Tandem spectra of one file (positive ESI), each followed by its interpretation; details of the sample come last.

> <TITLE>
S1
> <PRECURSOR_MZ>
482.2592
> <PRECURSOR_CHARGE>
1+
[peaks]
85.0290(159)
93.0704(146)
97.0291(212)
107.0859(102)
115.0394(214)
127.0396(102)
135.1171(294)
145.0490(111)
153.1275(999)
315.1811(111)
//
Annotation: Likely formula C21H36O11 ([M+NH4]+, ion C21H40NO11+). Estimated probability 0.94. Observed at 3.7 min.
Possible structures for C21H36O11 [M+NH4]+ (probability): C=CC1(C)CCC(C(C)(C)OC2OC(COC3OCC(O)(CO)C3O)C(O)C(O)C2O)O1: 13%; CC1(C)C2CCC(O)(COC3OC(COC4OCC(O)(CO)C4O)C(O)C(O)C3O)C1C2: 4%; CC1(C)OC2(C)CCC1CC2OC1OC(COC2OCC(O)(CO)C2O)C(O)C(O)C1O: 4%; Linalool oxide D 3-[apiosyl-(1->6)-glucoside], C=CC1(C)CCC(OC2OC(COC3OCC(O)(CO)C3O)C(O)C(O)C2O)C(C)(C)O1: 4%; something else: 75%
Assigned peaks: 315.1811 = C16H27O6+; 153.1275 = C10H17O+; 135.1171 = C10H15+; 127.0396 = C6H7O3+; 115.0394 = C5H7O3+; 107.0859 = C8H11+; 97.0291 = C5H5O2+; 93.0704 = C7H9+; 85.0290 = C4H5O2+

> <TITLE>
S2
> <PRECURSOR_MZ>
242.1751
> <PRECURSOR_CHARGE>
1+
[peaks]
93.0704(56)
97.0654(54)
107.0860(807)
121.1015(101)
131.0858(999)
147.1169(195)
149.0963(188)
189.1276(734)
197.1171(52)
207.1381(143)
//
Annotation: Composition C13H24NO3+; not identified further. Estimated probability 1.00. Observed at 3.8 min.
Assigned peaks: 207.1381 = C13H19O2+ (loss of H2O + NH3); 197.1171 = C11H17O3+ (loss of C2H7N); 189.1276 = C13H17O+ (loss of 2 H2O + NH3); 149.0963 = C10H13O+ (loss of C3H11NO2); 147.1169 = C11H15+ (loss of C2H9NO3); 131.0858 = C10H11+; 121.1015 = C9H13+; 107.0860 = C8H11+; 97.0654 = C6H9O+; 93.0704 = C7H9+

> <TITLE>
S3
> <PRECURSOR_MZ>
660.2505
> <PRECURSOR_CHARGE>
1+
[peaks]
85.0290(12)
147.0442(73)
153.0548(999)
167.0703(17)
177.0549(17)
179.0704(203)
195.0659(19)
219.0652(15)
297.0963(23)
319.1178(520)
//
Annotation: Likely formula C29H38O16 ([M+NH4]+, ion C29H42NO16+). Estimated probability 0.98. Observed at 3.8 min.
Assigned peaks: 319.1178 = C17H19O6+; 179.0704 = C10H11O3+; 153.0548 = C8H9O3+; 147.0442 = C9H7O2+

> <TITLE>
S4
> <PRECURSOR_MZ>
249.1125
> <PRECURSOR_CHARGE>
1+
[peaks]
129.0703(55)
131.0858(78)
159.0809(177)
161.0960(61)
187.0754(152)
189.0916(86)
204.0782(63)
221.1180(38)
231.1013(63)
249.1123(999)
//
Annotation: Composition C14H17O4+; not identified further. Possibly formed in the source. Estimated probability 1.00. Observed at 3.9 min.
Assigned peaks: 249.1123 = C14H17O4+ precursor; 231.1013 = C14H15O3+ (loss of H2O); 221.1180 = C13H17O3+ (loss of CO); 204.0782 = C12H12O3+•; 189.0916 = C12H13O2+ (loss of C2H4O2); 187.0754 = C12H11O2+ (loss of C2H6O2); 161.0960 = C11H13O+ (loss of C3H4O3); 159.0809 = C11H11O+ (loss of C3H6O3); 131.0858 = C10H11+; 129.0703 = C10H9+

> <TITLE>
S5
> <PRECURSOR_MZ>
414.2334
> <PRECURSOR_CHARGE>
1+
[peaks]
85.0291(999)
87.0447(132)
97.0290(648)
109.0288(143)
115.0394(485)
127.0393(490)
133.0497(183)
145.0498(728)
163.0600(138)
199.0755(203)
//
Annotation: Likely formula C17H32O10 ([M+NH4]+, ion C17H36NO10+). Estimated probability 0.99. Observed at 3.9 min.
Possible structures for C17H32O10 [M+NH4]+ (probability): hexyl 6-O-pentopyranosylhexopyranoside, CCCCCCOC1OC(COC2OCC(O)C(O)C2O)C(O)C(O)C1O: 42%; 1-Hexanol arabinosylglucoside, CCCCCCOC1OC(COC2OC(CO)C(O)C2O)C(O)C(O)C1O: 9%; something else: 49%
Assigned peaks: 199.0755 = C13H11O2+; 163.0600 = C6H11O5+; 145.0498 = C6H9O4+; 133.0497 = C5H9O4+; 127.0393 = C6H7O3+; 115.0394 = C5H7O3+; 109.0288 = C6H5O2+; 97.0290 = C5H5O2+; 87.0447 = C4H7O2+; 85.0291 = C4H5O2+

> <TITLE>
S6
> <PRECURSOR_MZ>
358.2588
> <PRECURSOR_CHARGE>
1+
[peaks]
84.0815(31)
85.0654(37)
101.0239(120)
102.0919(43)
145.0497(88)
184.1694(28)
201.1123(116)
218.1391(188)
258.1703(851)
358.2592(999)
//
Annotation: Likely formula C19H35NO5 ([M+H]+, ion C19H36NO5+). Estimated probability 0.98. Observed at 3.9 min.
Possible structures for C19H35NO5 [M+H]+ (probability): CCCCOC(=O)CCC(=O)OCCN1C(C)(C)CC(O)CC1(C)C (in silico): 20%; CC(C)COC(=O)CCC(=O)OCCN1C(C)(C)CC(O)CC1(C)C (in silico): 3%; something else: 77%
Assigned peaks: 358.2592 = C19H36NO5+ precursor; 258.1703 = C13H24NO4+; 218.1391 = C10H20NO4+; 201.1123 = C10H17O4+; 145.0497 = C6H9O4+; 102.0919 = C5H12NO+; 101.0239 = C4H5O3+; 85.0654 = C5H9O+

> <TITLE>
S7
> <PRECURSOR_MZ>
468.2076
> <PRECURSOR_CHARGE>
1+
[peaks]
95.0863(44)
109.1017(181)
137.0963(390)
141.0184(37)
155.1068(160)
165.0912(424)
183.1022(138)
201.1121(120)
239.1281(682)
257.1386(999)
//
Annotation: Likely formula C19H30O12 ([M+NH4]+, ion C19H34NO12+). Estimated probability 0.99. Observed at 4.0 min.
Assigned peaks: 257.1386 = C13H21O5+; 239.1281 = C13H19O4+; 201.1121 = C10H17O4+; 183.1022 = C10H15O3+; 165.0912 = C10H13O2+; 155.1068 = C9H15O2+; 137.0963 = C9H13O+; 109.1017 = C8H13+; 95.0863 = C7H11+

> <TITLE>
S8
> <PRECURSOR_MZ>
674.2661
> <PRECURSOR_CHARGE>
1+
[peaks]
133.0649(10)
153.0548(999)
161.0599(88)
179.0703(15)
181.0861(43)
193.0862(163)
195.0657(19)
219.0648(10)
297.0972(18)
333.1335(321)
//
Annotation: Likely formula C30H40O16 ([M+NH4]+, ion C30H44NO16+). Estimated probability 0.98. Observed at 4.0 min.
Assigned peaks: 333.1335 = C18H21O6+; 193.0862 = C11H13O3+; 181.0861 = C10H13O3+; 161.0599 = C10H9O2+; 153.0548 = C8H9O3+

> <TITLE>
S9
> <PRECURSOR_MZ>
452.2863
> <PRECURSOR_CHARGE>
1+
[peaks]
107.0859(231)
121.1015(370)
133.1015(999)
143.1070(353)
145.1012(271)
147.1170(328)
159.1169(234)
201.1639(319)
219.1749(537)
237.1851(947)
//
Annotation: Likely formula C21H38O9 ([M+NH4]+, ion C21H42NO9+). Estimated probability 0.99. Observed at 4.0 min.
Assigned peaks: 237.1851 = C15H25O2+; 219.1749 = C15H23O+; 201.1639 = C15H21+; 159.1169 = C12H15+; 147.1170 = C11H15+; 145.1012 = C11H13+; 143.1070 = C8H15O2+; 133.1015 = C10H13+; 121.1015 = C9H13+; 107.0859 = C8H11+

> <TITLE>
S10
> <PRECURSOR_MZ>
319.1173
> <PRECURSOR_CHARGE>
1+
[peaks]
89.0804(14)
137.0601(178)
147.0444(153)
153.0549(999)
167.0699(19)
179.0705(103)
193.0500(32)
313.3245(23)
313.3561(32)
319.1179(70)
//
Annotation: Likely formula C17H18O6 ([M+H]+, ion C17H19O6+). Likely class: Flavonoids. Estimated probability 0.99. Observed at 4.0 min.
Possible structures for C17H18O6 [M+H]+ (probability): Epicatechin 5,3'-dimethyl ether, COc1cc(C2Oc3cc(O)cc(OC)c3CC2O)ccc1O: 13%; Catechin 7,4'-dimethyl ether, COc1cc(O)c2c(c1)OC(c1ccc(OC)c(O)c1)C(O)C2: 5%; something else: 82%
Assigned peaks: 319.1179 = C17H19O6+ precursor; 179.0705 = C10H11O3+; 153.0549 = C8H9O3+; 147.0444 = C9H7O2+; 137.0601 = C8H9O2+

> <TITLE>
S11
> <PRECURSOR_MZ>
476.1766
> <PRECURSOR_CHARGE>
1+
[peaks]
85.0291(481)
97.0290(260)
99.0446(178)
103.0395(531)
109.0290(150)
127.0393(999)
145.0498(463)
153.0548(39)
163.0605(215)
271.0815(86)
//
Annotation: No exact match. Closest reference: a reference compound, COC(=O)c1ccccc1OC1OC(CO)C(O)C(O)C1OC1OC(C)C(O)C(O)C1O ([M+NH4]+ 478.1919), shifted by -2.0157 (-H2). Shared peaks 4, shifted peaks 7. So [M+NH4]+ of C20H26O12. The link is tentative. Observed at 4.1 min.
Assigned peaks: 271.0815 = C12H15O7+; 163.0605 = C6H11O5+; 153.0548 = C8H9O3+; 145.0498 = C6H9O4+; 127.0393 = C6H7O3+; 109.0290 = C6H5O2+; 103.0395 = C4H7O3+; 97.0290 = C5H5O2+; 85.0291 = C4H5O2+

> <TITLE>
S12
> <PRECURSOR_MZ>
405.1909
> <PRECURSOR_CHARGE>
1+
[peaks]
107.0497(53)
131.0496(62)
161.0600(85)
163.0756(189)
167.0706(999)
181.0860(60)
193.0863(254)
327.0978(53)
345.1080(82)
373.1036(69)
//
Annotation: Composition C22H29O7+; not identified further. Estimated probability 1.00. Observed at 4.1 min.
Assigned peaks: 193.0863 = C11H13O3+; 181.0860 = C10H13O3+; 167.0706 = C9H11O3+; 163.0756 = C10H11O2+; 161.0600 = C10H9O2+; 131.0496 = C9H7O+; 107.0497 = C7H7O+

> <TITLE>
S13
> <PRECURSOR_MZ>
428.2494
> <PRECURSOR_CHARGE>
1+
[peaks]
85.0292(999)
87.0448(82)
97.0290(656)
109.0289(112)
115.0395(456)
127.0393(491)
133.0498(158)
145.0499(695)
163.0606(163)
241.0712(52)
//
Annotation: Likely formula C18H34O10 ([M+NH4]+, ion C18H38NO10+). Estimated probability 1.00. Observed at 4.2 min.
Assigned peaks: 163.0606 = C6H11O5+; 145.0499 = C6H9O4+; 133.0498 = C5H9O4+; 127.0393 = C6H7O3+; 115.0395 = C5H7O3+; 109.0289 = C6H5O2+; 97.0290 = C5H5O2+; 87.0448 = C4H7O2+; 85.0292 = C4H5O2+

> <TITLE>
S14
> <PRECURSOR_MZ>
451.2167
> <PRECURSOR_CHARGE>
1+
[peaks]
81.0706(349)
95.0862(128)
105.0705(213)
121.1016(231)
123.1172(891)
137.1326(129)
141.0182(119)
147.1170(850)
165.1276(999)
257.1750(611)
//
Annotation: The ion is best explained as C20H35O11+. Observed at 4.2 min.
Assigned peaks: 257.1750 = C14H25O4+; 165.1276 = C11H17O+; 147.1170 = C11H15+; 141.0182 = C6H5O4+; 137.1326 = C10H17+; 123.1172 = C9H15+; 121.1016 = C9H13+; 105.0705 = C8H9+; 95.0862 = C7H11+; 81.0706 = C6H9+

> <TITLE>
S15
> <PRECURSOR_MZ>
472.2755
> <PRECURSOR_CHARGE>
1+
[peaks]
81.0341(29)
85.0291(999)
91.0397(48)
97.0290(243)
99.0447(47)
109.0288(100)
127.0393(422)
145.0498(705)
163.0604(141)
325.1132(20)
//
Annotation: Likely formula C20H38O11 ([M+NH4]+, ion C20H42NO11+). Likely class: Fatty Acyls. Estimated probability 0.99. Observed at 4.2 min.
Possible structures for C20H38O11 [M+NH4]+ (probability): CCCCCCCCOC1OC(CO)C(OC2OC(CO)C(O)C(O)C2O)C(O)C1O: 18%; something else: 82%
Assigned peaks: 163.0604 = C6H11O5+; 145.0498 = C6H9O4+; 127.0393 = C6H7O3+; 109.0288 = C6H5O2+; 99.0447 = C5H7O2+; 97.0290 = C5H5O2+; 91.0397 = C3H7O3+; 85.0291 = C4H5O2+

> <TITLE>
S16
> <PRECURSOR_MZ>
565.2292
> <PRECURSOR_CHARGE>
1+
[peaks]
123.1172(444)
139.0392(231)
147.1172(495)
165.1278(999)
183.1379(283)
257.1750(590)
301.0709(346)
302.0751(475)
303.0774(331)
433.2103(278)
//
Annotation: Ion C32H32F3N2O4+; neutral C32H31F3N2O4, RDBE 17; structure open. Observed at 4.2 min.
Assigned peaks: 257.1750 = C14H25O4+; 183.1379 = C11H19O2+; 165.1278 = C11H17O+; 147.1172 = C11H15+; 139.0392 = C7H7O3+; 123.1172 = C9H15+

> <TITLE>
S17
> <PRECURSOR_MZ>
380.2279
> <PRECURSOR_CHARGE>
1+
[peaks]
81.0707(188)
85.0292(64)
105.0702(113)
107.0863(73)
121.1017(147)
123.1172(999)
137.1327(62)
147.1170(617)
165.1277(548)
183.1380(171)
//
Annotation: Likely formula C17H30O8 ([M+NH4]+, ion C17H34NO8+). Likely class: Fatty Acyls. Estimated probability 0.99. Observed at 4.3 min.
Possible structures for C17H30O8 [M+NH4]+ (probability): CC(CCCCCC1CCC(=O)O1)OC1OC(CO)C(O)C(O)C1O (in silico): 6%; CCC(CCCC1CC1CC(=O)O)OC1OC(CO)C(O)C(O)C1O: 4%; something else: 90%
Assigned peaks: 183.1380 = C11H19O2+; 165.1277 = C11H17O+; 147.1170 = C11H15+; 137.1327 = C10H17+; 123.1172 = C9H15+; 121.1017 = C9H13+; 107.0863 = C8H11+; 105.0702 = C8H9+; 85.0292 = C4H5O2+; 81.0707 = C6H9+

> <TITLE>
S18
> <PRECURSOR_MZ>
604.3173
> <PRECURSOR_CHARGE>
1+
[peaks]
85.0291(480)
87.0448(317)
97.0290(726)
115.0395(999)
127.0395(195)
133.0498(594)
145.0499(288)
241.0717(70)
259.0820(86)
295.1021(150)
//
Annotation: Likely formula C25H46O15 ([M+NH4]+, ion C25H50NO15+). Estimated probability 0.99. Observed at 4.3 min.
Assigned peaks: 295.1021 = C11H19O9+; 259.0820 = C11H15O7+; 241.0717 = C11H13O6+; 145.0499 = C6H9O4+; 133.0498 = C5H9O4+; 127.0395 = C6H7O3+; 115.0395 = C5H7O3+; 97.0290 = C5H5O2+; 87.0448 = C4H7O2+; 85.0291 = C4H5O2+

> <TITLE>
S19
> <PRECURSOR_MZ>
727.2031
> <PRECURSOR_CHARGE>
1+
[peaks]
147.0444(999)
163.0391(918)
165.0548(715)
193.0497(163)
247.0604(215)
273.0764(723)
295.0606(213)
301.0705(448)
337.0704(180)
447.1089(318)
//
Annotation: Likely formula C39H34O14 ([M+H]+, ion C39H35O14+). Estimated probability 0.97. Observed at 4.3 min.
Assigned peaks: 447.1089 = C25H19O8+; 337.0704 = C19H13O6+; 301.0705 = C16H13O6+; 295.0606 = C17H11O5+; 273.0764 = C15H13O5+; 247.0604 = C13H11O5+; 193.0497 = C10H9O4+; 165.0548 = C9H9O3+; 163.0391 = C9H7O3+; 147.0444 = C9H7O2+

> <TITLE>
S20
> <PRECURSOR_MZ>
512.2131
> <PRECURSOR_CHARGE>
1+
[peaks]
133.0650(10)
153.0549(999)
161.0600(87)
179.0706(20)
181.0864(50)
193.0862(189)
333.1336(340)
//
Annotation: Likely formula C24H30O11 ([M+NH4]+, ion C24H34NO11+). Estimated probability 0.98. Observed at 4.4 min.
Assigned peaks: 333.1336 = C18H21O6+; 193.0862 = C11H13O3+; 181.0864 = C10H13O3+; 161.0600 = C10H9O2+; 153.0549 = C8H9O3+

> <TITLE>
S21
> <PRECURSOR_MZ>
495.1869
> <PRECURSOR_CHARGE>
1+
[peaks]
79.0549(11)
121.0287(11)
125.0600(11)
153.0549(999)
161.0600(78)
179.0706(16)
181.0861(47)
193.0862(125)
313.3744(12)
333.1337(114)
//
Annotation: Composition C24H31O11+; not identified further. Estimated probability 1.00. Observed at 4.4 min.
Assigned peaks: 333.1337 = C18H21O6+; 193.0862 = C11H13O3+; 181.0861 = C10H13O3+; 161.0600 = C10H9O2+; 153.0549 = C8H9O3+

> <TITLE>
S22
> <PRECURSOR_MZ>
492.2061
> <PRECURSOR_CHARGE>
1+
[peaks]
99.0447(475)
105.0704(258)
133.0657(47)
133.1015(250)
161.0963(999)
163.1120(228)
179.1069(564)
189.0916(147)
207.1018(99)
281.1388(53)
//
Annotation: Likely formula C21H30O12 ([M+NH4]+, ion C21H34NO12+). Estimated probability 0.97. Observed at 4.4 min.
Assigned peaks: 281.1388 = C15H21O5+; 207.1018 = C12H15O3+; 189.0916 = C12H13O2+; 179.1069 = C11H15O2+; 163.1120 = C11H15O+; 161.0963 = C11H13O+; 133.1015 = C10H13+; 133.0657 = C9H9O+; 105.0704 = C8H9+; 99.0447 = C5H7O2+

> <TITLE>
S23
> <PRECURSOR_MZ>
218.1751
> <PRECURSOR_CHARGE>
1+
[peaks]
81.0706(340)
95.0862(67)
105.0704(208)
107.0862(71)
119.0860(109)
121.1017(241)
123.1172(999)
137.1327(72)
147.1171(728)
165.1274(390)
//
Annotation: Likely formula C11H20O3 ([M+NH4]+, ion C11H24NO3+). Estimated probability 0.97. Observed at 4.6 min.
Possible structures for C11H20O3 [M+NH4]+ (probability): CC(O)CCCCCC1CCC(=O)O1 (in silico): 9%; CC(C)(O)CCCCC1CCC(=O)O1 (in silico): 3%; CCC(O)CCCCC1CCC(=O)O1 (in silico): 3%; something else: 85%
Assigned peaks: 165.1274 = C11H17O+ (loss of 2 H2O + NH3); 147.1171 = C11H15+ (loss of H9NO3); 137.1327 = C10H17+ (loss of CH7NO3); 123.1172 = C9H15+ (loss of C2H9NO3); 121.1017 = C9H13+ (loss of C2H11NO3); 119.0860 = C9H11+ (loss of C2H13NO3); 107.0862 = C8H11+; 105.0704 = C8H9+; 95.0862 = C7H11+; 81.0706 = C6H9+

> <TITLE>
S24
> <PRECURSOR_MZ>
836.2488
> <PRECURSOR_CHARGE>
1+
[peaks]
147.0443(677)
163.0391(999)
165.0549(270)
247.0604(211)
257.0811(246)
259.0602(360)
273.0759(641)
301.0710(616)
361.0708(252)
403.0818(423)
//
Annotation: Unassigned. Observed at 4.7 min.

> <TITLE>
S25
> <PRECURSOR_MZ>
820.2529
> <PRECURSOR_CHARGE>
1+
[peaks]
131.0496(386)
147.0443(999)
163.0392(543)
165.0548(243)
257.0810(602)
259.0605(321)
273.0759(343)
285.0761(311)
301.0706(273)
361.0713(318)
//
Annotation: Not annotated. Observed at 5.0 min.

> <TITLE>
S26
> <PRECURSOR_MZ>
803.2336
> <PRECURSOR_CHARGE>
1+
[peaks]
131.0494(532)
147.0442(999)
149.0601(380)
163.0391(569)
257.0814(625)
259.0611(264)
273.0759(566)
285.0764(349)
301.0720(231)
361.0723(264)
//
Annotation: Likely formula C45H38O14 ([M+H]+, ion C45H39O14+). Estimated probability 0.97. Observed at 5.1 min.
Possible structures for C45H38O14 [M+H]+ (probability): Oc1ccc2c(c1)OC(c1ccc(O)c(O)c1)CC2c1c(O)cc(O)c2c1OC(c1ccc(O)c(O)c1)C(O)C2c1c(O)ccc2c1OC(c1ccc(O)c(O)c1)CC2: 30%; something else: 70%
Assigned peaks: 361.0723 = C21H13O6+; 301.0720 = C16H13O6+; 285.0764 = C16H13O5+; 273.0759 = C15H13O5+; 259.0611 = C14H11O5+; 257.0814 = C15H13O4+; 163.0391 = C9H7O3+; 149.0601 = C9H9O2+; 147.0442 = C9H7O2+; 131.0494 = C9H7O+

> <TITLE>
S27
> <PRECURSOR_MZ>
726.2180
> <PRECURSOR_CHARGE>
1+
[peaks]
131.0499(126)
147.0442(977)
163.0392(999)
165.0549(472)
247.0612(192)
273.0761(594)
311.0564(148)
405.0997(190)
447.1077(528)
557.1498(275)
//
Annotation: Composition C39H36NO13+; not identified further. Estimated probability 1.00. Observed at 5.1 min.
Assigned peaks: 557.1498 = C34H23NO7+•; 447.1077 = C25H19O8+; 405.0997 = C23H17O7+; 311.0564 = C17H11O6+; 273.0761 = C15H13O5+; 247.0612 = C13H11O5+; 165.0549 = C9H9O3+; 163.0392 = C9H7O3+; 147.0442 = C9H7O2+; 131.0499 = C9H7O+

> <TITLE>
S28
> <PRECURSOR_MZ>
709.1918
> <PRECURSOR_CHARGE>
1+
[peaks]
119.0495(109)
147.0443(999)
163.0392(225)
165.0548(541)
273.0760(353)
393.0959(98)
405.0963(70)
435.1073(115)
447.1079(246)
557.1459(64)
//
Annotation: Likely formula C39H32O13 ([M+H]+, ion C39H33O13+). Estimated probability 0.97. Observed at 5.3 min.
Possible structures for C39H32O13 [M+H]+ (probability): O=C(C=Cc1ccc(O)cc1)OC1C(c2ccc(O)c(O)c2)Oc2cc(O)ccc2C1c1c(O)cc(O)c2c1OC(c1ccc(O)c(O)c1)C(O)C2 (in silico): 6%; O=C(C=Cc1ccc(O)cc1)OC1C(c2ccc(O)c(O)c2)Oc2cc(O)ccc2C1c1c(O)cc2c(c1O)CC(O)C(c1ccc(O)c(O)c1)O2 (in silico): 5%; something else: 89%
Assigned peaks: 557.1459 = C31H25O10+; 447.1079 = C25H19O8+; 435.1073 = C24H19O8+; 405.0963 = C23H17O7+; 273.0760 = C15H13O5+; 165.0548 = C9H9O3+; 163.0392 = C9H7O3+; 147.0443 = C9H7O2+; 119.0495 = C8H7O+

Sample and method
Organism: Psychotria insularum
Instrument: Q Exactive
Preparation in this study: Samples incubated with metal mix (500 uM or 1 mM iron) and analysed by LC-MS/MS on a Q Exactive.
Material: leaf extract
Treatment: no metal added
Project: 10142020 Fe binding compounds
